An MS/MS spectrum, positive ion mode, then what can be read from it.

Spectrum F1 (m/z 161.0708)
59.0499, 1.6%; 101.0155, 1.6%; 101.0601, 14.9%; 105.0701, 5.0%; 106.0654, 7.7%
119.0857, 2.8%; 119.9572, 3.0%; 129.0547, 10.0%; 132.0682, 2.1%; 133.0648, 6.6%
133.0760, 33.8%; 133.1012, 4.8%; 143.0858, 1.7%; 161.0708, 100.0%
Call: Likely formula C9H8N2O ([M+H]+, ion C9H9N2O+). Observed at 4.6 min.
Peak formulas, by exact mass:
  105.0701 C8H9+ loss of CN2O
  106.0654 C7H8N+ loss of C2HNO
  133.0760 C8H9N2+ loss of CO
  161.0708 precursor

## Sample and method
Study organism: Synechococcus and Environmental
Acquired on: Q-Exactive HF
Preparation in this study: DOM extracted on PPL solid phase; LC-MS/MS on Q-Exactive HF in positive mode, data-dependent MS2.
Method: Q-Exactive HF, positive mode, MS2
Data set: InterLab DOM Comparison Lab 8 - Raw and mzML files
